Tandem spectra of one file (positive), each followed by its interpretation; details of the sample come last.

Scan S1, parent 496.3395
(496.3386, 100) = precursor
(493.3613, 2)
(493.2792, 2)
(479.3415, 2)
(478.3267, 4) = C24H49NO6P+
(475.3920, 2)
(329.2423, 1)
(313.2784, 3)
(185.0738, 2)
(184.0724, 47) = C5H15NO4P+
(171.0107, 2)
(161.1337, 2)
(155.0174, 2)
(153.0040, 2)
(137.0063, 2)
(124.9989, 5) = C2H6O4P+
(118.0890, 2)
(104.1064, 19) = C5H14NO+
-> Level 3: LPC 16:0 | C24H50NO7P | [M+H]+. Retention 364 s.

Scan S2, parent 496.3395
(496.3396, 100) = precursor
(478.3340, 5)
(313.2761, 2)
(185.0752, 3)
(184.0731, 52) = C5H15NO4P+
(166.0631, 2)
(125.0003, 4) = C2H6O4P+
(104.1065, 16) = C5H14NO+
-> LPC 16:0, C24H50NO7P, [M+H]+; lysophosphatidylcholine by its class-specific fragments. Retention 366 s.

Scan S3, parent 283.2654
(281.2484, 82)
(265.2482, 63)
(265.2148, 46)
(264.2394, 31)
(247.2423, 58) = C18H31+
(239.2384, 32)
(223.2063, 36) = C15H27O+
(169.1595, 38)
(149.1319, 49) = C11H17+
(135.1158, 45) = C10H15+
(127.0751, 35) = C7H11O2+
(121.1008, 37) = C9H13+
(109.1012, 36) = C8H13+
(99.0440, 88) = C5H7O2+
(97.0638, 31) = C6H9O+
(95.0854, 100) = C7H11+
(83.0856, 95) = C6H11+
(81.0695, 90) = C6H9+
-> The ion is C18H35O2+. Retention 366 s.

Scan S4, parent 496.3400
(496.3410, 100) = precursor
(493.3111, 3)
(478.3335, 3)
(475.4041, 3)
(437.2395, 2)
(435.2462, 2)
(431.2612, 1)
(387.2563, 1)
(334.2601, 1)
(259.2087, 2)
(258.1084, 3) = C8H21NO6P+
(237.1099, 1)
(185.0760, 4)
(184.0721, 38) = C5H15NO4P+
(171.0147, 3)
(137.0094, 1)
(124.9991, 3) = C2H6O4P+
(104.1072, 17) = C5H14NO+
-> LPC 16:0, C24H50NO7P, [M+H]+; lysophosphatidylcholine by its class-specific fragments. Retention 366 s.

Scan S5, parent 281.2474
(281.2476, 100) = precursor
(264.2422, 10)
(263.2357, 26) = C18H31O+
(245.2247, 14) = C18H29+
(239.2359, 21) = C16H31O+
(223.2037, 13) = C15H27O+
(205.1958, 10) = C15H25+
(169.1585, 15) = C11H21O+
(155.1429, 15) = C10H19O+
(133.1013, 10) = C10H13+
(111.0798, 10) = C7H11O+
(109.1010, 16) = C8H13+
(99.0438, 40) = C5H7O2+
(95.0854, 24) = C7H11+
(85.0645, 9) = C5H9O+
(85.0286, 9) = C4H5O2+
(83.0851, 9) = C6H11+
(81.0697, 9) = C6H9+
-> The ion is C18H33O2+. Retention 367 s.

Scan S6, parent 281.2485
(281.2474, 100) = precursor
(263.2353, 17) = C18H31O+
(245.2261, 11) = C18H29+
(239.2371, 11) = C16H31O+
(223.2058, 22) = C15H27O+
(205.1946, 16) = C15H25+
(183.1755, 8)
(169.1562, 14)
(155.1429, 18) = C10H19O+
(127.0761, 7) = C7H11O2+
(111.0801, 8) = C7H11O+
(109.1007, 9) = C8H13+
(99.0439, 28) = C5H7O2+
(95.0849, 16) = C7H11+
(85.0644, 11) = C5H9O+
(85.0291, 6) = C4H5O2+
(83.0858, 8) = C6H11+
(81.0698, 11) = C6H9+
-> The ion is C18H33O2+. Retention 368 s.

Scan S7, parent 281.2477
(281.2479, 100) = precursor
(263.2372, 21) = C18H31O+
(245.2262, 20) = C18H29+
(239.2375, 13) = C16H31O+
(223.2044, 22) = C15H27O+
(205.1952, 11) = C15H25+
(169.1595, 10)
(155.1413, 15)
(135.1162, 13) = C10H15+
(127.0768, 7)
(113.0593, 9) = C6H9O2+
(99.0439, 27) = C5H7O2+
(97.1003, 9) = C7H13+
(97.0646, 8) = C6H9O+
(95.0847, 16) = C7H11+
(85.0645, 14) = C5H9O+
(83.0856, 10) = C6H11+
(81.0699, 12) = C6H9+
-> The ion is C18H33O2+. Retention 369 s.

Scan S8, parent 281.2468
(281.2470, 100) = precursor
(263.2352, 14) = C18H31O+
(245.2256, 10) = C18H29+
(239.2359, 12) = C16H31O+
(223.2039, 17) = C15H27O+
(205.1952, 10) = C15H25+
(183.1716, 6)
(169.1583, 8) = C11H21O+
(155.1429, 9) = C10H19O+
(135.1178, 5)
(127.0746, 7) = C7H11O2+
(121.1012, 6) = C9H13+
(113.0600, 6) = C6H9O2+
(109.1006, 9) = C8H13+
(99.0442, 23) = C5H7O2+
(95.0850, 15) = C7H11+
(85.0649, 10) = C5H9O+
(81.0702, 11) = C6H9+
-> The ion is C18H33O2+. Retention 370 s.

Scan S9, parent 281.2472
(281.2470, 100) = precursor
(263.2362, 19) = C18H31O+
(245.2259, 15) = C18H29+
(239.2369, 23) = C16H31O+
(223.2050, 8) = C15H27O+
(205.1943, 13) = C15H25+
(183.1734, 7) = C12H23O+
(169.1601, 19)
(155.1429, 9) = C10H19O+
(127.0753, 15) = C7H11O2+
(121.1006, 10) = C9H13+
(109.1011, 12) = C8H13+
(107.0842, 8)
(99.0436, 38) = C5H7O2+
(95.0852, 17) = C7H11+
(85.0275, 12) = C4H5O2+
(83.0847, 8) = C6H11+
(81.0695, 13) = C6H9+
-> The ion is C18H33O2+. Retention 373 s.

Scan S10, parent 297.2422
(297.2418, 41) = precursor
(295.3182, 7)
(280.2342, 24)
(279.2330, 100) = C18H31O2+
(261.2198, 8) = C18H29O+
(239.1988, 6) = C15H27O2+
(221.1892, 13) = C15H25O+
(203.1775, 5)
(197.1883, 5) = C13H25O+
(155.1424, 6) = C10H19O+
(153.0897, 7) = C9H13O2+
(135.1170, 6) = C10H15+
(127.1099, 8)
(123.1165, 7) = C9H15+
(121.1022, 8)
(109.1010, 13) = C8H13+
(95.0856, 13) = C7H11+
(95.0489, 16) = C6H7O+
-> The ion is C18H33O3+. Retention 373 s.

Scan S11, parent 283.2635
(283.2628, 100) = precursor
(281.2485, 25)
(265.2540, 21)
(265.2168, 14)
(247.2406, 12) = C18H31+
(240.2365, 11)
(239.2348, 11)
(169.1573, 22) = C11H21O+
(149.1302, 10)
(135.1170, 10) = C10H15+
(109.1012, 18) = C8H13+
(99.0434, 21) = C5H7O2+
(97.0997, 14)
(95.0851, 46) = C7H11+
(95.0481, 11) = C6H7O+
(85.0283, 10) = C4H5O2+
(83.0854, 19) = C6H11+
(81.0705, 15) = C6H9+
-> The ion is C18H35O2+. Retention 379 s.

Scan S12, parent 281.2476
(281.2473, 100) = precursor
(265.2506, 9)
(264.2422, 7)
(263.2387, 12)
(245.2247, 15) = C18H29+
(239.2355, 15) = C16H31O+
(205.1945, 19) = C15H25+
(183.1737, 12) = C12H23O+
(135.1165, 7) = C10H15+
(127.0756, 15) = C7H11O2+
(123.1173, 7) = C9H15+
(107.0846, 7) = C8H11+
(99.0441, 67) = C5H7O2+
(95.0849, 14) = C7H11+
(93.0699, 7) = C7H9+
(85.1012, 8) = C6H13+
(85.0285, 8) = C4H5O2+
(81.0695, 15) = C6H9+
-> The ion is C18H33O2+. Retention 384 s.

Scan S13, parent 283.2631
(283.2626, 100) = precursor
(281.2477, 11)
(265.2528, 10) = C18H33O+
(248.2479, 12)
(247.2418, 13) = C18H31+
(240.2402, 6)
(183.1751, 7) = C12H23O+
(149.1317, 6) = C11H17+
(139.1119, 8) = C9H15O+
(135.1172, 11) = C10H15+
(123.1171, 11) = C9H15+
(121.1008, 7) = C9H13+
(109.1016, 11) = C8H13+
(99.0436, 6) = C5H7O2+
(97.1011, 13) = C7H13+
(95.0857, 16) = C7H11+
(85.1020, 13) = C6H13+
(81.0695, 12) = C6H9+
-> C18H35O2+; most likely C18H34O2 as [M+H]+. No structure assigned. Retention 386 s.

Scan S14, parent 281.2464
(281.2473, 100) = precursor
(265.2513, 6)
(247.2418, 7)
(240.2402, 9)
(239.2377, 66) = C16H31O+
(223.2078, 7)
(183.1752, 39)
(169.1565, 8)
(135.1167, 7) = C10H15+
(123.1178, 6)
(109.1016, 8) = C8H13+
(97.1006, 5) = C7H13+
(97.0643, 6) = C6H9O+
(95.0856, 18) = C7H11+
(85.1011, 7) = C6H13+
(85.0290, 11) = C4H5O2+
(83.0852, 5) = C6H11+
(81.0697, 12) = C6H9+
-> The ion is C18H33O2+. Retention 392 s.

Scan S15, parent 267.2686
(267.2679, 100) = precursor
(250.2614, 10)
(249.2571, 69) = C18H33+
(193.1962, 9)
(185.1904, 14) = C12H25O+
(165.1624, 12) = C12H21+
(151.1486, 17) = C11H19+
(137.1319, 18) = C10H17+
(125.1337, 10)
(123.1160, 41) = C9H15+
(111.1163, 36) = C8H15+
(110.1039, 16)
(109.1009, 61) = C8H13+
(97.1012, 59) = C7H13+
(95.0855, 95) = C7H11+
(85.0999, 11)
(83.0856, 52) = C6H11+
(81.0702, 54) = C6H9+
-> The ion is C18H35O+. Retention 393 s.

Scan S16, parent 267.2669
(267.2675, 100) = precursor
(250.2620, 14)
(249.2590, 74)
(193.1942, 9) = C14H25+
(185.1906, 12) = C12H25O+
(165.1632, 12) = C12H21+
(151.1468, 15) = C11H19+
(137.1331, 29) = C10H17+
(125.1322, 10) = C9H17+
(123.1169, 36) = C9H15+
(111.1165, 32) = C8H15+
(110.1050, 8)
(109.1007, 81) = C8H13+
(97.1004, 57) = C7H13+
(95.0856, 92) = C7H11+
(85.1012, 7) = C6H13+
(83.0852, 57) = C6H11+
(81.0699, 42) = C6H9+
-> The ion is C18H35O+. Retention 395 s.

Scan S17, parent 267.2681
(267.2683, 100) = precursor
(250.2589, 13)
(249.2575, 64) = C18H33+
(193.1950, 10) = C14H25+
(185.1900, 16) = C12H25O+
(171.1730, 11) = C11H23O+
(165.1626, 11) = C12H21+
(151.1474, 15) = C11H19+
(137.1315, 25) = C10H17+
(123.1164, 44) = C9H15+
(111.1165, 27) = C8H15+
(110.1043, 10)
(109.1008, 83) = C8H13+
(97.1007, 60) = C7H13+
(95.0854, 89) = C7H11+
(85.1020, 12) = C6H13+
(83.0853, 65) = C6H11+
(81.0696, 30) = C6H9+
-> The ion is C18H35O+. Retention 396 s.

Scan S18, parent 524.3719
(524.3726, 100) = precursor
(522.3071, 3)
(521.3135, 6)
(506.3615, 5) = C26H53NO6P+
(341.3053, 3) = C21H41O3+
(258.1110, 7)
(242.2848, 6) = C16H36N+
(185.0780, 9)
(184.0732, 83) = C5H15NO4P+
(153.0024, 3)
(125.0008, 10)
(105.1084, 5)
(104.1070, 30) = C5H14NO+
(86.0985, 4)
-> Lipid: LPC 18:0 (C26H54NO7P, [M+H]+). Retention 399 s.

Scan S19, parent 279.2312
(279.2323, 51) = precursor
(263.2386, 15)
(237.2236, 6)
(222.1916, 12)
(221.1896, 46) = C15H25O+
(183.1732, 39) = C12H23O+
(123.1172, 8) = C9H15+
(123.0830, 9)
(107.0878, 7)
(99.0421, 8)
(97.0999, 7)
(96.0534, 8)
(95.0847, 21) = C7H11+
(95.0494, 100) = C6H7O+
(85.0284, 29) = C4H5O2+
(83.0851, 16) = C6H11+
(83.0474, 7)
(81.0699, 13) = C6H9+
-> The ion is C18H31O2+. Retention 399 s.

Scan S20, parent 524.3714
(524.3704, 100) = precursor
(522.3055, 3)
(521.3161, 4)
(506.3592, 7) = C26H53NO6P+
(341.3105, 4)
(258.1090, 3)
(242.2838, 5) = C16H36N+
(185.0756, 4)
(184.0735, 94) = C5H15NO4P+
(124.9993, 11) = C2H6O4P+
(104.1063, 27) = C5H14NO+
(86.0959, 5) = C5H12N+
-> LPC 18:0, C26H54NO7P, [M+H]+; lysophosphatidylcholine by its class-specific fragments. Retention 400 s.

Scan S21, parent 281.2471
(281.2468, 100) = precursor
(265.2537, 10)
(263.2372, 7) = C18H31O+
(247.2402, 8)
(245.2225, 5)
(205.1961, 5)
(183.1744, 32) = C12H23O+
(135.1168, 6) = C10H15+
(123.1151, 8)
(109.1003, 21) = C8H13+
(99.0436, 6) = C5H7O2+
(97.1013, 12) = C7H13+
(95.0850, 25) = C7H11+
(85.1012, 11) = C6H13+
(85.0278, 20) = C4H5O2+
(83.0857, 12) = C6H11+
(83.0485, 8) = C5H7O+
(81.0703, 16) = C6H9+
-> The ion is C18H33O2+. Retention 400 s.

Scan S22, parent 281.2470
(281.2479, 100) = precursor
(265.2515, 10)
(263.2370, 6) = C18H31O+
(247.2400, 5)
(205.1963, 7)
(183.1735, 23) = C12H23O+
(169.1589, 6) = C11H21O+
(165.1626, 6) = C12H21+
(135.1176, 5)
(121.1010, 4) = C9H13+
(109.1009, 15) = C8H13+
(97.1010, 8) = C7H13+
(95.0855, 20) = C7H11+
(85.1007, 9) = C6H13+
(85.0284, 12) = C4H5O2+
(83.0847, 7) = C6H11+
(83.0496, 5) = C5H7O+
(81.0700, 14) = C6H9+
-> The ion is C18H33O2+. Retention 400 s.

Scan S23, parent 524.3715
(524.3706, 100) = precursor
(522.3868, 4)
(522.3452, 3)
(522.3164, 4)
(521.3047, 5)
(506.3599, 4) = C26H53NO6P+
(243.2867, 4)
(242.2849, 6) = C16H36N+
(185.0760, 4)
(184.0736, 79) = C5H15NO4P+
(124.9997, 2)
(104.1071, 17) = C5H14NO+
(97.1010, 2)
(86.0965, 4) = C5H12N+
-> lysophosphatidylcholine; LPC 18:0; C26H54NO7P; [M+H]+. Retention 400 s.

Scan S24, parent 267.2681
(267.2678, 97) = precursor
(250.2620, 11)
(249.2577, 76) = C18H33+
(193.1953, 21) = C14H25+
(185.1893, 10) = C12H25O+
(179.1793, 12) = C13H23+
(165.1645, 9) = C12H21+
(151.1477, 19) = C11H19+
(137.1313, 19) = C10H17+
(125.1321, 8) = C9H17+
(123.1167, 56) = C9H15+
(111.1166, 29) = C8H15+
(109.1011, 77) = C8H13+
(97.1008, 46) = C7H13+
(96.0888, 9)
(95.0855, 100) = C7H11+
(83.0856, 86) = C6H11+
(81.0697, 62) = C6H9+
-> The ion is C18H35O+. Retention 403 s.

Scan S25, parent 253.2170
(253.2148, 100) = precursor
(237.2206, 8)
(235.2438, 11)
(219.2098, 7)
(141.1296, 6)
(137.1328, 8) = C10H17+
(121.0998, 7)
(113.0945, 5)
(109.1018, 24) = C8H13+
(99.0813, 8) = C6H11O+
(97.0998, 7)
(95.0846, 30) = C7H11+
(86.0320, 8)
(85.1011, 12) = C6H13+
(85.0651, 7) = C5H9O+
(85.0286, 19) = C4H5O2+
(83.0862, 12) = C6H11+
(81.0694, 18) = C6H9+
-> The ion is C16H29O2+. Retention 406 s.

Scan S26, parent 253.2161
(253.2162, 100) = precursor
(237.2293, 11)
(235.2401, 7)
(235.2112, 7)
(124.1178, 6)
(123.1168, 13) = C9H15+
(123.0798, 5) = C8H11O+
(113.0961, 8) = C7H13O+
(111.1168, 10) = C8H15+
(111.0800, 7) = C7H11O+
(109.0999, 15) = C8H13+
(97.0997, 17)
(95.0846, 24) = C7H11+
(85.1007, 9) = C6H13+
(85.0279, 12) = C4H5O2+
(83.0858, 7) = C6H11+
(83.0484, 8) = C5H7O+
(81.0706, 17) = C6H9+
-> The ion is C16H29O2+. Retention 407 s.

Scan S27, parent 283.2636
(283.2635, 100) = precursor
(281.2465, 5)
(265.2536, 9) = C18H33O+
(248.2453, 3)
(247.2408, 7) = C18H31+
(155.1426, 2) = C10H19O+
(149.1331, 3) = C11H17+
(135.1171, 3) = C10H15+
(123.1139, 3)
(121.1007, 5) = C9H13+
(111.1182, 2)
(109.1002, 8) = C8H13+
(97.1012, 8) = C7H13+
(95.0859, 10) = C7H11+
(93.0701, 6) = C7H9+
(85.0289, 5) = C4H5O2+
(83.0855, 7) = C6H11+
(81.0703, 9) = C6H9+
-> The ion is C18H35O2+. Class: Fatty Acyls. Retention 411 s.

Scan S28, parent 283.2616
(283.2632, 100) = precursor
(281.2491, 8)
(267.2672, 4)
(265.2533, 10) = C18H33O+
(247.2434, 4)
(183.1750, 4) = C12H23O+
(169.1573, 3) = C11H21O+
(165.1635, 2) = C12H21+
(163.1479, 2)
(149.1308, 3)
(135.1157, 4) = C10H15+
(123.1166, 3) = C9H15+
(121.1000, 4) = C9H13+
(109.1005, 6) = C8H13+
(97.1019, 3) = C7H13+
(95.0846, 7) = C7H11+
(83.0848, 6) = C6H11+
(81.0708, 4)
-> C18H35O2+; most likely C18H34O2 as [M+H]+. No structure assigned. Retention 414 s.

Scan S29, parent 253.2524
(253.2516, 100) = precursor
(235.2420, 10) = C17H31+
(235.2044, 10)
(183.1355, 7)
(157.1593, 9) = C10H21O+
(151.1501, 7)
(137.1293, 7)
(127.1119, 5) = C8H15O+
(123.1159, 11) = C9H15+
(111.1156, 5) = C8H15+
(109.1014, 26) = C8H13+
(98.1029, 7)
(97.1003, 10) = C7H13+
(95.0852, 33) = C7H11+
(93.0701, 7) = C7H9+
(85.0976, 6)
(83.0849, 21) = C6H11+
(81.0687, 20) = C6H9+
-> The ion is C17H33O+. Retention 417 s.

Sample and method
Mass spectrometer: maXis
Study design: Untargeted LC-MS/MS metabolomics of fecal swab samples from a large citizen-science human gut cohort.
Run type: blank
Dataset: AmericanGut3K dataset
Tags: Fecal
Accession: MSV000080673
